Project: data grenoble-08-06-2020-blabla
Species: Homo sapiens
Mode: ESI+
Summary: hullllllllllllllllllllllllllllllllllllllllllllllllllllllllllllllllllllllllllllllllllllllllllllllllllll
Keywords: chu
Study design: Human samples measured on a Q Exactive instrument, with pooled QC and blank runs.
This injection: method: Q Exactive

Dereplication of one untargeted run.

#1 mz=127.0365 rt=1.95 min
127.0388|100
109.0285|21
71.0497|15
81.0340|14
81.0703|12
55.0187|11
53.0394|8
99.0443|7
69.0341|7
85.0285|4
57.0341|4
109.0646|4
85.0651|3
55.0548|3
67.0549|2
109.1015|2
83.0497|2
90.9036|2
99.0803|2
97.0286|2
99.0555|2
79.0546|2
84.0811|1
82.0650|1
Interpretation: The ion is C6H7O3+. Estimated probability 0.92.
Peaks: m/z 53.0394 C4H5+ loss of C2H2O3 | m/z 55.0187 C3H3O+ loss of C3H4O2 | m/z 55.0548 C4H7+ loss of C2O3 | m/z 57.0341 C3H5O+ loss of C3H2O2 | m/z 69.0341 C4H5O+ loss of C2H2O2 | m/z 71.0497 C4H7O+ loss of C2O2 | m/z 81.0340 C5H5O+ loss of CH2O2 | m/z 83.0497 C5H7O+ loss of CO2 | m/z 85.0285 C4H5O2+ loss of C2H2O | m/z 97.0286 C5H5O2+ loss of CH2O | m/z 99.0443 C5H7O2+ loss of CO | m/z 109.0285 C6H5O2+ loss of H2O | m/z 127.0388 precursor

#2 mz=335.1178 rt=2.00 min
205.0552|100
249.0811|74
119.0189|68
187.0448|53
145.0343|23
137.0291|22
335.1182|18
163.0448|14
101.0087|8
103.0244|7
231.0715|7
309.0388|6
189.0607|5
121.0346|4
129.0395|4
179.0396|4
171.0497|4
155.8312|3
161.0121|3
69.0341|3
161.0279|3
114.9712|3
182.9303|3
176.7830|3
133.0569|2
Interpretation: Not annotated.

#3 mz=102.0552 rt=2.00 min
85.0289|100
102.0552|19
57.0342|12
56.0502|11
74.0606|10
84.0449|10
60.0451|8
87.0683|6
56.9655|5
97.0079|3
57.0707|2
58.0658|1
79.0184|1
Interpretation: The ion is C4H8NO2+. Estimated probability 0.92.
Peaks: m/z 56.0502 C3H6N+ loss of CH2O2 | m/z 57.0342 C3H5O+ loss of CH3NO | m/z 60.0451 C2H6NO+ loss of C2H2O | m/z 74.0606 C3H8NO+ loss of CO | m/z 84.0449 C4H6NO+ loss of H2O | m/z 85.0289 C4H5O2+ loss of NH3 | m/z 102.0552 precursor

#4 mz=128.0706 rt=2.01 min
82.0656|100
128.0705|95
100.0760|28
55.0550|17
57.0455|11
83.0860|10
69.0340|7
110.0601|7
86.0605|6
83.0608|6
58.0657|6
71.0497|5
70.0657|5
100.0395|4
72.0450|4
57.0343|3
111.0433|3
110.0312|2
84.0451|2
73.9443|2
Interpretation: The ion is C6H10NO2+. Estimated probability 1.00.
Peaks: m/z 55.0550 C4H7+ loss of C2H3NO2 | m/z 58.0657 C3H8N+ loss of C3H2O2 | m/z 69.0340 C4H5O+ loss of C2H5NO | m/z 70.0657 C4H8N+ loss of C2H2O2 | m/z 71.0497 C4H7O+ loss of C2H3NO | m/z 72.0450 C3H6NO+ loss of C3H4O | m/z 82.0656 C5H8N+ loss of CH2O2 | m/z 86.0605 C4H8NO+ loss of C2H2O | m/z 100.0395 C4H6NO2+ loss of C2H4 | m/z 100.0760 C5H10NO+ loss of CO | m/z 110.0601 C6H8NO+ loss of H2O | m/z 128.0705 precursor

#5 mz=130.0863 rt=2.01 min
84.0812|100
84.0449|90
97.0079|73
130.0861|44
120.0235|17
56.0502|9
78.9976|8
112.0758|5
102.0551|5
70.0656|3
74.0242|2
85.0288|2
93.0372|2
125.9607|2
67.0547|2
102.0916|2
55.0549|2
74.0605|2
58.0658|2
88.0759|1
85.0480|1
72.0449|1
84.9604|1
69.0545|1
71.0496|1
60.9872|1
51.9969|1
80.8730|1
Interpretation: The ion is C6H12NO2+. Estimated probability 1.00.
Peaks: m/z 56.0502 C3H6N+ loss of C3H6O2 | m/z 84.0449 C4H6NO+ loss of C2H6O | m/z 84.0812 C5H10N+ loss of CH2O2 | m/z 102.0551 C4H8NO2+ loss of C2H4 | m/z 112.0758 C6H10NO+ loss of H2O | m/z 130.0861 precursor
Ranked candidates for C6H11NO2 [M+H]+: Pipecolic acid, O=C(O)C1CCCCN1 (29%) | 2-iminohexanoic acid, CCCCC(=N)C(=O)O (4%) | 2-imino-3-methylpentanoic acid, CCC(C)C(=N)C(=O)O (3%) | other (64%)
